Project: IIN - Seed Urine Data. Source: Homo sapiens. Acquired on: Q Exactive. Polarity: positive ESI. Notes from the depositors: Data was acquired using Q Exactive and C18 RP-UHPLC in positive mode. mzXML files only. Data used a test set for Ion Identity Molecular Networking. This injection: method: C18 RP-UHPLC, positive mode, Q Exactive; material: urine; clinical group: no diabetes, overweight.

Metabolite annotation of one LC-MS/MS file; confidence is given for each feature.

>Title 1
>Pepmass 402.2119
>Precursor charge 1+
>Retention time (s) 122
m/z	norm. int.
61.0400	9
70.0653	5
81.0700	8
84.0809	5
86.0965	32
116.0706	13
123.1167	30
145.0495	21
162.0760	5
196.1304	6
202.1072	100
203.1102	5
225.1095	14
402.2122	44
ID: Ion C19H32NO8+, likely [M+H]+ of C19H31NO8; structure open. Class: Carboxylic acids and derivatives. Confidence 0.94.
Possible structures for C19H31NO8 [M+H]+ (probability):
- CC1(C)CC(OC(=O)CCC(=O)O)CC(C)(C)N1CCOC(=O)CCC(=O)O (in silico) (22%)
- something else (78%)
Peaks:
- 70.0653 = C4H8N+
- 81.0700 = C6H9+
- 84.0809 = C5H10N+
- 86.0965 = C5H12N+
- 116.0706 = C5H10NO2+
- 123.1167 = C9H15+
- 145.0495 = C6H9O4+
- 162.0760 = C6H12NO4+
- 202.1072 = C9H16NO4+
- 402.2122 = C19H32NO8+ (precursor)

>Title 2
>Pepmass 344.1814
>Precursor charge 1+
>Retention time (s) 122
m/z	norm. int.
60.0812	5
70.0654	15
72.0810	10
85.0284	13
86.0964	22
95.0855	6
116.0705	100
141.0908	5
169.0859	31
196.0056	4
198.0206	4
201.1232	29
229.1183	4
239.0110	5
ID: Ion C15H26N3O6+, likely [M+H]+ of C15H25N3O6; structure open. Class: Carboxylic acids and derivatives. Confidence 0.99.
Peaks:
- 60.0812 = C3H10N+
- 70.0654 = C4H8N+
- 72.0810 = C4H10N+
- 85.0284 = C4H5O2+
- 86.0964 = C5H12N+
- 95.0855 = C7H11+
- 116.0705 = C5H10NO2+
- 141.0908 = C8H13O2+
- 169.0859 = C9H13O3+
- 201.1232 = C9H17N2O3+

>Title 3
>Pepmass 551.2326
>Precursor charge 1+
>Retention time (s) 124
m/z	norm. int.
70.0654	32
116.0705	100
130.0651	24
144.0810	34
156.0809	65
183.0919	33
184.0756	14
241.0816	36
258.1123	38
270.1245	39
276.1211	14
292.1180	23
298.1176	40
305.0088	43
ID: Ion C25H35N4O10+, likely [M+H]+ of C25H34N4O10; structure open. Confidence 0.92.
Peaks:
- 70.0654 = C4H8N+
- 116.0705 = C5H10NO2+
- 130.0651 = C9H8N+
- 144.0810 = C10H10N+
- 156.0809 = C11H10N+
- 183.0919 = C12H11N2+
- 184.0756 = C12H10NO+
- 241.0816 = C10H13N2O5+
- 258.1123 = C15H16NO3+
- 292.1180 = C15H18NO5+
- 298.1176 = C16H16N3O3+

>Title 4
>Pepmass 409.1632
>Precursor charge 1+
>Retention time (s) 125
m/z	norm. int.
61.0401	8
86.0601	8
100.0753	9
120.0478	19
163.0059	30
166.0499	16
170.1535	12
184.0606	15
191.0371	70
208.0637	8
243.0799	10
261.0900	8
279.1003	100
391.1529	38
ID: Ion C16H29N2O8S+, likely [M+H]+ of C16H28N2O8S; structure open. Confidence 0.95.
Peaks:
- 86.0601 = C4H8NO+
- 100.0753 = C5H10NO+
- 120.0478 = C4H10NOS+
- 163.0059 = C5H7O4S+
- 166.0499 = C8H8NO3+
- 170.1535 = C10H20NO+
- 184.0606 = C8H10NO4+
- 191.0371 = C7H11O4S+
- 208.0637 = C7H14NO4S+
- 243.0799 = C10H15N2O3S+
- 261.0900 = C10H17N2O4S+
- 279.1003 = C10H19N2O5S+
- 391.1529 = C16H27N2O7S+

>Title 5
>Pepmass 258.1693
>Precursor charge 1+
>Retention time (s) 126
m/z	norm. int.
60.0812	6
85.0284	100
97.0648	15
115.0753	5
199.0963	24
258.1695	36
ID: [M+H]+ of CAR 6:1, C13H23NO4 (rule-based lipid annotation).
Peaks:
- 60.0812 = C3H10N+
- 85.0284 = C4H5O2+
- 97.0648 = C6H9O+
- 115.0753 = C6H11O2+
- 199.0963 = C10H15O4+
- 258.1695 = C13H24NO4+ (precursor)

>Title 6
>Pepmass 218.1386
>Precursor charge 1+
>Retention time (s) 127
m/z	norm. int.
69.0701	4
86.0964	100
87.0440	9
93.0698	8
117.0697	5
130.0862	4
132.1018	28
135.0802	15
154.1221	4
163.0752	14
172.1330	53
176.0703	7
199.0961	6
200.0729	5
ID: The ion is C10H20NO4+. Class: Carboxylic acids and derivatives. Confidence 1.00.
Peaks:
- 69.0701 = C5H9+
- 86.0964 = C5H12N+
- 87.0440 = C4H7O2+
- 93.0698 = C7H9+
- 117.0697 = C9H9+
- 130.0862 = C6H12NO2+
- 132.1018 = C6H14NO2+
- 135.0802 = C9H11O+
- 172.1330 = C9H18NO2+

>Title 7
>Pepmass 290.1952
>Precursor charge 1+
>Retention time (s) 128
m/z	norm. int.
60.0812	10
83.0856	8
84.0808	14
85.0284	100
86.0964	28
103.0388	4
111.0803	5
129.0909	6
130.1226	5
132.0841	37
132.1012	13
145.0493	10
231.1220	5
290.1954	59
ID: Level 3: CAR 7:0;O | C14H27NO5 | [M+H]+.
Peaks:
- 60.0812 = C3H10N+
- 83.0856 = C6H11+
- 84.0808 = C5H10N+
- 85.0284 = C4H5O2+
- 86.0964 = C5H12N+
- 103.0388 = C4H7O3+
- 111.0803 = C7H11O+
- 129.0909 = C7H13O2+
- 130.1226 = C7H16NO+
- 132.1012 = C6H14NO2+
- 145.0493 = C6H9O4+
- 231.1220 = C11H19O5+
- 290.1954 = C14H28NO5+ (precursor)

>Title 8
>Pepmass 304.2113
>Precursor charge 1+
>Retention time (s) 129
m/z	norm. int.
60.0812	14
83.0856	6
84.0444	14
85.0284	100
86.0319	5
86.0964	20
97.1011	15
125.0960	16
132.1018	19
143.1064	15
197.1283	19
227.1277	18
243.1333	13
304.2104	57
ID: Fragments are those of a acylcarnitine. Mass fits CAR 8:0;O, C15H29NO5, as [M+H]+.
Peaks:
- 60.0812 = C3H10N+
- 83.0856 = C6H11+
- 84.0444 = C4H6NO+
- 85.0284 = C4H5O2+
- 86.0964 = C5H12N+
- 97.1011 = C7H13+
- 125.0960 = C8H13O+
- 132.1018 = C6H14NO2+
- 143.1064 = C8H15O2+
- 227.1277 = C12H19O4+
- 304.2104 = C15H30NO5+ (precursor)

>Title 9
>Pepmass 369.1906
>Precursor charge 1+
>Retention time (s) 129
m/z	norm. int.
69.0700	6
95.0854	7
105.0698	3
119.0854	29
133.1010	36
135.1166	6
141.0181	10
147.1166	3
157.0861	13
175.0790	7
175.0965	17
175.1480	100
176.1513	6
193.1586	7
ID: The ion is C19H29O7+. Another ion of the same compound would help confirm this. Confidence 0.93.
Peaks:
- 69.0700 = C5H9+
- 95.0854 = C7H11+
- 119.0854 = C9H11+
- 133.1010 = C10H13+
- 135.1166 = C10H15+
- 141.0181 = C6H5O4+
- 157.0861 = C8H13O3+
- 175.0965 = C8H15O4+
- 175.1480 = C13H19+
- 193.1586 = C13H21O+

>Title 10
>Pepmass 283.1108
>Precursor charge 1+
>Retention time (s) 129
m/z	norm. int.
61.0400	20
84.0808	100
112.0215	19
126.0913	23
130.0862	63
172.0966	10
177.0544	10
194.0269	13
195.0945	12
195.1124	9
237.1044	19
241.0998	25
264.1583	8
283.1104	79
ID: Best formula C13H18N2O3S as [M+H]+; not identified further.
Peaks:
- 84.0808 = C5H10N+
- 112.0215 = C5H6NS+
- 126.0913 = C7H12NO+
- 130.0862 = C6H12NO2+
- 172.0966 = C8H14NO3+
- 177.0544 = C10H9O3+
- 194.0269 = C9H8NO2S+
- 195.0945 = C10H15N2S+
- 195.1124 = C10H15N2O2+
- 237.1044 = C12H17N2OS+
- 241.0998 = C11H17N2O2S+
- 283.1104 = C13H19N2O3S+ (precursor)

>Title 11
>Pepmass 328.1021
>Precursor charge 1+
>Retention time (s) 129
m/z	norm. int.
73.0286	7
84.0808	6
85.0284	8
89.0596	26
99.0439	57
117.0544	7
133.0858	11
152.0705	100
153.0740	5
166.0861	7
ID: The ion is C14H18NO8+. Class: Organooxygen compounds. Confidence 1.00.
Peaks:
- 73.0286 = C3H5O2+
- 84.0808 = C5H10N+
- 85.0284 = C4H5O2+
- 89.0596 = C4H9O2+
- 99.0439 = C5H7O2+
- 117.0544 = C5H9O3+
- 133.0858 = C6H13O3+
- 152.0705 = C8H10NO2+
- 166.0861 = C9H12NO2+

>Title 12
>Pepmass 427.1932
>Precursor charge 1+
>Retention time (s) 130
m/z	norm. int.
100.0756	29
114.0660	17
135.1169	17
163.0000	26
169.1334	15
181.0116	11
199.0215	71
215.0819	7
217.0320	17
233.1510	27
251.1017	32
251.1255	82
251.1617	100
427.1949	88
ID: Ion C19H32NaO9+, likely [M+Na]+ of C19H32O9; structure open. Confidence 0.98.
Peaks:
- 135.1169 = C10H15+
- 163.0000 = C6H4NaO4+
- 181.0116 = C6H6NaO5+
- 199.0215 = C6H8NaO6+
- 217.0320 = C6H10NaO7+
- 233.1510 = C13H22NaO2+
- 251.1255 = C12H20NaO4+
- 251.1617 = C13H24NaO3+
- 427.1949 = C19H32NaO9+ (precursor)
